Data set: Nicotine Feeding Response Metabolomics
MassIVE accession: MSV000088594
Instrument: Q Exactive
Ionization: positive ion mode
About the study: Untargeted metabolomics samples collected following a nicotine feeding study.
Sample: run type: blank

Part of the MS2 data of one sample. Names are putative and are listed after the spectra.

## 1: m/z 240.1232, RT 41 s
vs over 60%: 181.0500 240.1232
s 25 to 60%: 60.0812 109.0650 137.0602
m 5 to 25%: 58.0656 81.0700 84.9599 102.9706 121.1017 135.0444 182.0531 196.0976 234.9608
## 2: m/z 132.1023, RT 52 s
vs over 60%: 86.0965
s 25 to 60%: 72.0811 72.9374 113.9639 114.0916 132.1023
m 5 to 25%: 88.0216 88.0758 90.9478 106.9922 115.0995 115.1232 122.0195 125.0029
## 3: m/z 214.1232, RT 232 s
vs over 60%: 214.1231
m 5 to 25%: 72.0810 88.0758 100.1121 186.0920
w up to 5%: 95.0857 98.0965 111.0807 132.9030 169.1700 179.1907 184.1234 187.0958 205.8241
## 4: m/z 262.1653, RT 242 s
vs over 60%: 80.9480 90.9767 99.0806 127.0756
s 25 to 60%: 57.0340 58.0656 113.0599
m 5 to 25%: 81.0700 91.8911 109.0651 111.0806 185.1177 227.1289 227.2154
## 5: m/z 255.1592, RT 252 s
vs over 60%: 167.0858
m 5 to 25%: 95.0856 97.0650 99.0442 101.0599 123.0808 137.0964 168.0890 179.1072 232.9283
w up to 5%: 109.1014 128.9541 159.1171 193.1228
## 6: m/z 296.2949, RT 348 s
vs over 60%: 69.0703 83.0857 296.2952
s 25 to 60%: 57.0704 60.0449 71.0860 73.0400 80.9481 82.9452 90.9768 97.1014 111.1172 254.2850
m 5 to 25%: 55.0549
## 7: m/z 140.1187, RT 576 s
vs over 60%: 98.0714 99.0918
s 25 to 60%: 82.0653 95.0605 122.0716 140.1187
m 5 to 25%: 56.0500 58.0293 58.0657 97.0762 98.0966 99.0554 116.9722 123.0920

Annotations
1 (240.1232): The ion is C12H18NO4+.
Peaks:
58.0656: C3H8N+
60.0812: C3H10N+
81.0700: C6H9+
109.0650: C7H9O+
121.1017: C9H13+
135.0444: C8H7O2+
137.0602: C8H9O2+
181.0500: C9H9O4+
196.0976: C10H14NO3+
240.1232: C12H18NO4+ (precursor)
2 (132.1023): Likely formula C6H13NO2 ([M+H]+, ion C6H14NO2+). Class: Carboxylic acids and derivatives.
Ranked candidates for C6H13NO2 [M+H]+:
Leucine, CC(C)CC(N)C(=O)O 28%
Isoleucine, CCC(C)C(N)C(=O)O 12%
Norleucine, CCCCC(N)C(=O)O 5%
none of these 55%
Peaks:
72.0811: C4H10N+
86.0965: C5H12N+
88.0758: C4H10NO+
114.0916: C6H12NO+
132.1023: C6H14NO2+ (precursor)
3 (214.1232): The ion is C14H16NO+.
Peaks:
72.0810: C4H10N+
88.0758: C4H10NO+
95.0857: C7H11+
98.0965: C6H12N+
111.0807: C7H11O+
186.0920: C12H12NO+
214.1231: C14H16NO+ (precursor)
4 (262.1653): The ion is C12H24NO5+.
Peaks:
57.0340: C3H5O+
81.0700: C6H9+
99.0806: C6H11O+
109.0651: C7H9O+
111.0806: C7H11O+
113.0599: C6H9O2+
127.0756: C7H11O2+
185.1177: C10H17O3+
227.1289: C12H19O4+
5 (255.1592): Ion formula probably C14H23O4+.
Peaks:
95.0856: C7H11+
97.0650: C6H9O+
99.0442: C5H7O2+
101.0599: C5H9O2+
109.1014: C8H13+
123.0808: C8H11O+
137.0964: C9H13O+
159.1171: C12H15+
167.0858: C13H11+
179.1072: C11H15O2+
6 (296.2949): The ion is C19H38NO+.
Peaks:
55.0549: C4H7+
57.0704: C4H9+
60.0449: C2H6NO+
69.0703: C5H9+
71.0860: C5H11+
83.0857: C6H11+
97.1014: C7H13+
111.1172: C8H15+
254.2850: C17H36N+
296.2952: C19H38NO+ (precursor)
7 (140.1187): The ion is C7H14N3+.
Peaks:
56.0500: C3H6N+
58.0657: C3H8N+
82.0653: C5H8N+
95.0605: C5H7N2+
97.0762: C5H9N2+
98.0714: C4H8N3+
98.0966: C6H12N+
99.0918: C5H11N2+
123.0920: C7H11N2+
140.1187: C7H14N3+ (precursor)
